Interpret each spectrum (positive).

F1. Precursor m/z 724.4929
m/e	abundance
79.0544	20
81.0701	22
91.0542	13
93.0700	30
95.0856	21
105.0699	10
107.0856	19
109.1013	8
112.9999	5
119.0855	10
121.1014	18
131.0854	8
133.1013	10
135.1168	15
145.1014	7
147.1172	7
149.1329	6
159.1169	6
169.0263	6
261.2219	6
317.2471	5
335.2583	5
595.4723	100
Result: Ion formula C38H72NNaO8P+; adduct and structure open. This ion alone may not settle the call. Observed at 6.4 min.
Peak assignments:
- 335.2583: C21H35O3+
- 317.2471: C21H33O2+
- 261.2219: C18H29O+
- 159.1169: C12H15+
- 149.1329: C11H17+
- 147.1172: C11H15+
- 145.1014: C11H13+
- 135.1168: C10H15+
- 133.1013: C10H13+
- 131.0854: C10H11+
- 121.1014: C9H13+
- 119.0855: C9H11+
- 109.1013: C8H13+
- 107.0856: C8H11+
- 105.0699: C8H9+
- 95.0856: C7H11+
- 93.0700: C7H9+
- 91.0542: C7H7+
- 81.0701: C6H9+
- 79.0544: C6H7+

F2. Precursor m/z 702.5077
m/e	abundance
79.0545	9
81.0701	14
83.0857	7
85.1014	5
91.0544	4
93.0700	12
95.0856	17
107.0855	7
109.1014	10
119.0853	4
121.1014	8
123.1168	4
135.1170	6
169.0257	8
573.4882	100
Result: Ion formula C38H73NO8P+; adduct and structure open. Observed at 6.4 min.
Peak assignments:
- 573.4882: C37H65O4+
- 169.0257: C4H10O5P+
- 135.1170: C10H15+
- 123.1168: C9H15+
- 121.1014: C9H13+
- 119.0853: C9H11+
- 109.1014: C8H13+
- 107.0855: C8H11+
- 95.0856: C7H11+
- 93.0700: C7H9+
- 91.0544: C7H7+
- 85.1014: C6H13+
- 83.0857: C6H11+
- 81.0701: C6H9+
- 79.0545: C6H7+

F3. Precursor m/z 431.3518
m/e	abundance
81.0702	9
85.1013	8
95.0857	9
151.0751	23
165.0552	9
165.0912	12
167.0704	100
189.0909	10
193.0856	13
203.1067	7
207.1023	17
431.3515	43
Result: Ion formula C28H47O3+; adduct and structure open. Observed at 6.4 min.
Peak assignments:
- 431.3515: precursor
- 207.1023: C12H15O3+
- 203.1067: C13H15O2+
- 193.0856: C11H13O3+
- 189.0909: C12H13O2+
- 167.0704: C9H11O3+
- 165.0912: C10H13O2+
- 165.0552: C9H9O3+
- 151.0751: C9H11O2+
- 95.0857: C7H11+
- 85.1013: C6H13+
- 81.0702: C6H9+

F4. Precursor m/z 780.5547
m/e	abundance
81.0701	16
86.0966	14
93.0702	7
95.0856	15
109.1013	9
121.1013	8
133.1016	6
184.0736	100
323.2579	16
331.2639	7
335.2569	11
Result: [M+H]+ of PC 36:5, C44H78NO8P (rule-based lipid annotation). Observed at 6.2 min.
Peak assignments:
- 331.2639: C22H35O2+
- 323.2579: C20H35O3+
- 184.0736: C5H15NO4P+
- 133.1016: C10H13+
- 121.1013: C9H13+
- 109.1013: C8H13+
- 95.0856: C7H11+
- 93.0702: C7H9+
- 86.0966: C5H12N+
- 81.0701: C6H9+

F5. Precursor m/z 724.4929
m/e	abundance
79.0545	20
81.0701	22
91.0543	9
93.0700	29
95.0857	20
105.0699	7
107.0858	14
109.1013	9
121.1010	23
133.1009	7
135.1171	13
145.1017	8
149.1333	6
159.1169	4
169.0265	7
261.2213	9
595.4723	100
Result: Ion formula C38H72NNaO8P+; adduct and structure open. This ion alone may not settle the call. Observed at 6.4 min.
Peak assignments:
- 261.2213: C18H29O+
- 159.1169: C12H15+
- 149.1333: C11H17+
- 145.1017: C11H13+
- 135.1171: C10H15+
- 133.1009: C10H13+
- 121.1010: C9H13+
- 109.1013: C8H13+
- 107.0858: C8H11+
- 105.0699: C8H9+
- 95.0857: C7H11+
- 93.0700: C7H9+
- 91.0543: C7H7+
- 81.0701: C6H9+
- 79.0545: C6H7+

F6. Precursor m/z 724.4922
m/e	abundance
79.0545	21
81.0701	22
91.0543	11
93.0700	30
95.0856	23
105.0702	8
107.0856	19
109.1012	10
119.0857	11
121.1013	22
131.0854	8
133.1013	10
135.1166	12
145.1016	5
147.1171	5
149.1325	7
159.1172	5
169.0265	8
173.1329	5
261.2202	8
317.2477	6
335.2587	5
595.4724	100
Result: Ion formula C38H72NNaO8P+; adduct and structure open. This ion alone may not settle the call. Observed at 6.2 min.
Peak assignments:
- 335.2587: C21H35O3+
- 317.2477: C21H33O2+
- 173.1329: C13H17+
- 159.1172: C12H15+
- 149.1325: C11H17+
- 147.1171: C11H15+
- 145.1016: C11H13+
- 135.1166: C10H15+
- 133.1013: C10H13+
- 131.0854: C10H11+
- 121.1013: C9H13+
- 119.0857: C9H11+
- 109.1012: C8H13+
- 107.0856: C8H11+
- 105.0702: C8H9+
- 95.0856: C7H11+
- 93.0700: C7H9+
- 91.0543: C7H7+
- 81.0701: C6H9+
- 79.0545: C6H7+

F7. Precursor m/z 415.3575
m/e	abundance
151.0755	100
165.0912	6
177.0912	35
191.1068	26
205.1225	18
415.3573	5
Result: Ion formula C28H47O2+; adduct and structure open. Observed at 6.3 min.
Peak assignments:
- 415.3573: precursor
- 205.1225: C13H17O2+
- 191.1068: C12H15O2+
- 177.0912: C11H13O2+
- 165.0912: C10H13O2+
- 151.0755: C9H11O2+

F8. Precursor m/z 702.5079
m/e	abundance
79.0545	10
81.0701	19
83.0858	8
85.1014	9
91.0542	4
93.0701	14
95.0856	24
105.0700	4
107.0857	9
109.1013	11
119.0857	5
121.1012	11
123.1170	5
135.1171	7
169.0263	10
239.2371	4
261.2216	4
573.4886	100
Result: Ion formula C38H73NO8P+; adduct and structure open. Observed at 6.2 min.
Peak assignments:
- 573.4886: C37H65O4+
- 261.2216: C18H29O+
- 239.2371: C16H31O+
- 169.0263: C4H10O5P+
- 135.1171: C10H15+
- 123.1170: C9H15+
- 121.1012: C9H13+
- 119.0857: C9H11+
- 109.1013: C8H13+
- 107.0857: C8H11+
- 105.0700: C8H9+
- 95.0856: C7H11+
- 93.0701: C7H9+
- 91.0542: C7H7+
- 85.1014: C6H13+
- 83.0858: C6H11+
- 81.0701: C6H9+
- 79.0545: C6H7+

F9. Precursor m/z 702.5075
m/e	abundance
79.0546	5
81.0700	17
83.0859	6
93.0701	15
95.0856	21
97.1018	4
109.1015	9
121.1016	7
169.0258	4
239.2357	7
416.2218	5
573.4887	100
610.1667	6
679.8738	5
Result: Ion formula C38H73NO8P+; adduct and structure open. Observed at 6.1 min.
Peak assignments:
- 573.4887: C37H65O4+
- 169.0258: C4H10O5P+
- 121.1016: C9H13+
- 109.1015: C8H13+
- 97.1018: C7H13+
- 95.0856: C7H11+
- 93.0701: C7H9+
- 83.0859: C6H11+
- 81.0700: C6H9+
- 79.0546: C6H7+

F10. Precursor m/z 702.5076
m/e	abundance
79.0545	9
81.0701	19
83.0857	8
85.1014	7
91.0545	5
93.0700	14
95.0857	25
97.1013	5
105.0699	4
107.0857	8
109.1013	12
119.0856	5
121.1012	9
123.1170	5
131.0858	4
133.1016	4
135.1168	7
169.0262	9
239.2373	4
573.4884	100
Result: Ion formula C38H73NO8P+; adduct and structure open. Class: Glycerophospholipids. Observed at 6.5 min.
Peak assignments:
- 573.4884: C37H65O4+
- 239.2373: C16H31O+
- 169.0262: C4H10O5P+
- 135.1168: C10H15+
- 133.1016: C10H13+
- 131.0858: C10H11+
- 123.1170: C9H15+
- 121.1012: C9H13+
- 119.0856: C9H11+
- 109.1013: C8H13+
- 107.0857: C8H11+
- 105.0699: C8H9+
- 97.1013: C7H13+
- 95.0857: C7H11+
- 93.0700: C7H9+
- 91.0545: C7H7+
- 85.1014: C6H13+
- 83.0857: C6H11+
- 81.0701: C6H9+
- 79.0545: C6H7+

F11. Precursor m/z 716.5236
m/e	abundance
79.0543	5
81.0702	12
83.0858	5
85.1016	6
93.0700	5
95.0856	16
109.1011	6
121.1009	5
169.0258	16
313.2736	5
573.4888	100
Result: Ion formula C39H75NO8P+; adduct and structure open. Class: Glycerophospholipids. Observed at 6.0 min.
Peak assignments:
- 573.4888: C37H65O4+
- 313.2736: C19H37O3+
- 169.0258: C4H10O5P+
- 121.1009: C9H13+
- 109.1011: C8H13+
- 95.0856: C7H11+
- 93.0700: C7H9+
- 85.1016: C6H13+
- 83.0858: C6H11+
- 81.0702: C6H9+
- 79.0543: C6H7+

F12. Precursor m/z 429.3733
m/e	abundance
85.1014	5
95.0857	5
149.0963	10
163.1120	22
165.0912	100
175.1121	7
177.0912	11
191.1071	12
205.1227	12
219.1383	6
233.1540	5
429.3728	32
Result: Ion formula C29H49O2+; adduct and structure open. Observed at 6.4 min.
Peak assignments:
- 429.3728: precursor
- 233.1540: C15H21O2+
- 219.1383: C14H19O2+
- 205.1227: C13H17O2+
- 191.1071: C12H15O2+
- 177.0912: C11H13O2+
- 175.1121: C12H15O+
- 165.0912: C10H13O2+
- 163.1120: C11H15O+
- 149.0963: C10H13O+
- 95.0857: C7H11+
- 85.1014: C6H13+

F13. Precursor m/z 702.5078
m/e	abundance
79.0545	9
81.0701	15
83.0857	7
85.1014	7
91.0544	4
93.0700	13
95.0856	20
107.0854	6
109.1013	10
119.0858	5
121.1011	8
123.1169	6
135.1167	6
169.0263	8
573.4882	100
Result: Ion formula C38H73NO8P+; adduct and structure open. Observed at 6.5 min.
Peak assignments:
- 573.4882: C37H65O4+
- 169.0263: C4H10O5P+
- 135.1167: C10H15+
- 123.1169: C9H15+
- 121.1011: C9H13+
- 119.0858: C9H11+
- 109.1013: C8H13+
- 107.0854: C8H11+
- 95.0856: C7H11+
- 93.0700: C7H9+
- 91.0544: C7H7+
- 85.1014: C6H13+
- 83.0857: C6H11+
- 81.0701: C6H9+
- 79.0545: C6H7+

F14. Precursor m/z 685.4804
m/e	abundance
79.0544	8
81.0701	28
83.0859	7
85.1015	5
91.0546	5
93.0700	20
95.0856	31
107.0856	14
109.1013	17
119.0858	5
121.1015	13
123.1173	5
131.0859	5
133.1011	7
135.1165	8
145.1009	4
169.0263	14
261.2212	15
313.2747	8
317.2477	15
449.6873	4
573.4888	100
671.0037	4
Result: Likely formula C38H69O8P ([M+H]+, ion C38H70O8P+). Observed at 6.0 min.
Candidates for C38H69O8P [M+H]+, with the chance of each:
- CCC=CCC=CCC=CCCCCCCCC(=O)OC(COC(=O)CCCCCCCCCCCCCCC)COP(=O)(O)OC 0.30
- CCC=CCC=CCC=CCCCCCCCC(=O)OCC(COP(=O)(O)OC)OC(=O)CCCCCCCCCCCCCCC (in silico) 0.05
- none of these 0.65
Peak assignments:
- 573.4888: C37H65O4+
- 317.2477: C21H33O2+
- 313.2747: C19H37O3+
- 261.2212: C18H29O+
- 169.0263: C4H10O5P+
- 145.1009: C11H13+
- 135.1165: C10H15+
- 133.1011: C10H13+
- 131.0859: C10H11+
- 123.1173: C9H15+
- 121.1015: C9H13+
- 119.0858: C9H11+
- 109.1013: C8H13+
- 107.0856: C8H11+
- 95.0856: C7H11+
- 93.0700: C7H9+
- 91.0546: C7H7+
- 85.1015: C6H13+
- 83.0859: C6H11+
- 81.0701: C6H9+
- 79.0544: C6H7+

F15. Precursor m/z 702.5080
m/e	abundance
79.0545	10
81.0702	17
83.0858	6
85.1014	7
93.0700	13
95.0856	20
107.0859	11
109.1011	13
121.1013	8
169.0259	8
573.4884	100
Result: Ion formula C38H73NO8P+; adduct and structure open. Observed at 6.3 min.
Peak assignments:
- 573.4884: C37H65O4+
- 169.0259: C4H10O5P+
- 121.1013: C9H13+
- 109.1011: C8H13+
- 107.0859: C8H11+
- 95.0856: C7H11+
- 93.0700: C7H9+
- 85.1014: C6H13+
- 83.0858: C6H11+
- 81.0702: C6H9+
- 79.0545: C6H7+

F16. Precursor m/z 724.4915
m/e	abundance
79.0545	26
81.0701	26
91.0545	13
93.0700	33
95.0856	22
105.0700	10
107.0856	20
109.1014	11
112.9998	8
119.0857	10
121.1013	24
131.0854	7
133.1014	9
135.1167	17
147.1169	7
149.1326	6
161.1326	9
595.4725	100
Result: Ion formula C38H72NNaO8P+; adduct and structure open. This ion alone may not settle the call. Observed at 6.5 min.
Peak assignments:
- 161.1326: C12H17+
- 149.1326: C11H17+
- 147.1169: C11H15+
- 135.1167: C10H15+
- 133.1014: C10H13+
- 131.0854: C10H11+
- 121.1013: C9H13+
- 119.0857: C9H11+
- 109.1014: C8H13+
- 107.0856: C8H11+
- 105.0700: C8H9+
- 95.0856: C7H11+
- 93.0700: C7H9+
- 91.0545: C7H7+
- 81.0701: C6H9+
- 79.0545: C6H7+

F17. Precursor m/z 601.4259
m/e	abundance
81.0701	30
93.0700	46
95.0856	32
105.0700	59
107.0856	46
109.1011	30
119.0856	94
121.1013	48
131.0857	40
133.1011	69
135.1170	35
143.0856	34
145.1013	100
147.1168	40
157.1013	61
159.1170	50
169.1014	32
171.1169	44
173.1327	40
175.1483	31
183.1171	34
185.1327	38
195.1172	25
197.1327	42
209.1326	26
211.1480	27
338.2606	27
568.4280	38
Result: Ion formula C40H57O4+; adduct and structure open. Class: Prenol lipids. Observed at 6.0 min.
Peak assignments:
- 338.2606: C24H34O+•
- 211.1480: C16H19+
- 209.1326: C16H17+
- 197.1327: C15H17+
- 195.1172: C15H15+
- 185.1327: C14H17+
- 183.1171: C14H15+
- 175.1483: C13H19+
- 173.1327: C13H17+
- 171.1169: C13H15+
- 169.1014: C13H13+
- 159.1170: C12H15+
- 157.1013: C12H13+
- 147.1168: C11H15+
- 145.1013: C11H13+
- 143.0856: C11H11+
- 135.1170: C10H15+
- 133.1011: C10H13+
- 131.0857: C10H11+
- 121.1013: C9H13+
- 119.0856: C9H11+
- 109.1011: C8H13+
- 107.0856: C8H11+
- 105.0700: C8H9+
- 95.0856: C7H11+
- 93.0700: C7H9+
- 81.0701: C6H9+

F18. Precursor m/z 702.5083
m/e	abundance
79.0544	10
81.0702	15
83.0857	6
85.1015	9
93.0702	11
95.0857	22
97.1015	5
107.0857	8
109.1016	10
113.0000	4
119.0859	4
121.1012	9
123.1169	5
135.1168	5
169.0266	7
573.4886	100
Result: Ion formula C38H73NO8P+; adduct and structure open. Class: Glycerophospholipids. Observed at 5.9 min.
Peak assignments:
- 573.4886: C37H65O4+
- 169.0266: C4H10O5P+
- 135.1168: C10H15+
- 123.1169: C9H15+
- 121.1012: C9H13+
- 119.0859: C9H11+
- 113.0000: CH6O4P+
- 109.1016: C8H13+
- 107.0857: C8H11+
- 97.1015: C7H13+
- 95.0857: C7H11+
- 93.0702: C7H9+
- 85.1015: C6H13+
- 83.0857: C6H11+
- 81.0702: C6H9+
- 79.0544: C6H7+

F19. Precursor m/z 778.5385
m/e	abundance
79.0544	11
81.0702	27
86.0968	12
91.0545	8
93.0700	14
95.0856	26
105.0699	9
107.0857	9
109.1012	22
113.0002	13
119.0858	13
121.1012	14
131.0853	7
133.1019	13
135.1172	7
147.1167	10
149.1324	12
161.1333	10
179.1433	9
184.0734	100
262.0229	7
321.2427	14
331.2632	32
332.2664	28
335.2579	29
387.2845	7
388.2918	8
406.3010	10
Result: [M+H]+ of PC 36:6, C44H76NO8P (rule-based lipid annotation). Sum composition; the individual chains are not resolved. Observed at 6.0 min.
Peak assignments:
- 335.2579: C21H35O3+
- 331.2632: C22H35O2+
- 321.2427: C20H33O3+
- 184.0734: C5H15NO4P+
- 179.1433: C12H19O+
- 161.1333: C12H17+
- 149.1324: C11H17+
- 147.1167: C11H15+
- 135.1172: C10H15+
- 133.1019: C10H13+
- 131.0853: C10H11+
- 121.1012: C9H13+
- 119.0858: C9H11+
- 113.0002: CH6O4P+
- 109.1012: C8H13+
- 107.0857: C8H11+
- 105.0699: C8H9+
- 95.0856: C7H11+
- 93.0700: C7H9+
- 91.0545: C7H7+
- 86.0968: C5H12N+
- 81.0702: C6H9+
- 79.0544: C6H7+

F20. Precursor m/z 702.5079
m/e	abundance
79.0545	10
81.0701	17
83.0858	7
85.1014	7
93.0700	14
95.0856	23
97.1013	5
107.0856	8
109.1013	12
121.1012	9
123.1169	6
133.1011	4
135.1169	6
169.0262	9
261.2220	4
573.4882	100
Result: Ion formula C38H73NO8P+; adduct and structure open. Observed at 6.0 min.
Peak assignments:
- 573.4882: C37H65O4+
- 261.2220: C18H29O+
- 169.0262: C4H10O5P+
- 135.1169: C10H15+
- 133.1011: C10H13+
- 123.1169: C9H15+
- 121.1012: C9H13+
- 109.1013: C8H13+
- 107.0856: C8H11+
- 97.1013: C7H13+
- 95.0856: C7H11+
- 93.0700: C7H9+
- 85.1014: C6H13+
- 83.0858: C6H11+
- 81.0701: C6H9+
- 79.0545: C6H7+

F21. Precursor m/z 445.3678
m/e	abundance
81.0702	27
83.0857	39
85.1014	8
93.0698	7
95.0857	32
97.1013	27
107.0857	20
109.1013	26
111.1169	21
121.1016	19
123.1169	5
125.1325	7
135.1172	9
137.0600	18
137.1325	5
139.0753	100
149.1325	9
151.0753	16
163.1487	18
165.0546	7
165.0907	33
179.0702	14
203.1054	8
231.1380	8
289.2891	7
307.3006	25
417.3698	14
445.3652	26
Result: Ion formula C29H49O3+; adduct and structure open. Observed at 6.5 min.
Peak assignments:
- 445.3652: precursor
- 307.3006: C21H39O+
- 289.2891: C21H37+
- 231.1380: C15H19O2+
- 179.0702: C10H11O3+
- 165.0907: C10H13O2+
- 165.0546: C9H9O3+
- 163.1487: C12H19+
- 151.0753: C9H11O2+
- 149.1325: C11H17+
- 139.0753: C8H11O2+
- 137.1325: C10H17+
- 137.0600: C8H9O2+
- 135.1172: C10H15+
- 125.1325: C9H17+
- 123.1169: C9H15+
- 121.1016: C9H13+
- 111.1169: C8H15+
- 109.1013: C8H13+
- 107.0857: C8H11+
- 97.1013: C7H13+
- 95.0857: C7H11+
- 93.0698: C7H9+
- 85.1014: C6H13+
- 83.0857: C6H11+
- 81.0702: C6H9+

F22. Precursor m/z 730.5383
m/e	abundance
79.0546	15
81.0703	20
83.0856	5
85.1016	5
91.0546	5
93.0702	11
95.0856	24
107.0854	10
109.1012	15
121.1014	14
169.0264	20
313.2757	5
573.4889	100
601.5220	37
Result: Ion formula C40H77NO8P+; adduct and structure open. Observed at 6.1 min.
Peak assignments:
- 573.4889: C37H65O4+
- 169.0264: C4H10O5P+
- 121.1014: C9H13+
- 109.1012: C8H13+
- 107.0854: C8H11+
- 95.0856: C7H11+
- 93.0702: C7H9+
- 91.0546: C7H7+
- 85.1016: C6H13+
- 83.0856: C6H11+
- 81.0703: C6H9+
- 79.0546: C6H7+

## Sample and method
Sample origin: Cucumis melo (melon)
Mass spectrometer: Q Exactive
Run details: material: leaves; treatment: Bacillus subtilis triple mutant alone; time: 5 days
Dataset: bacterized leaves
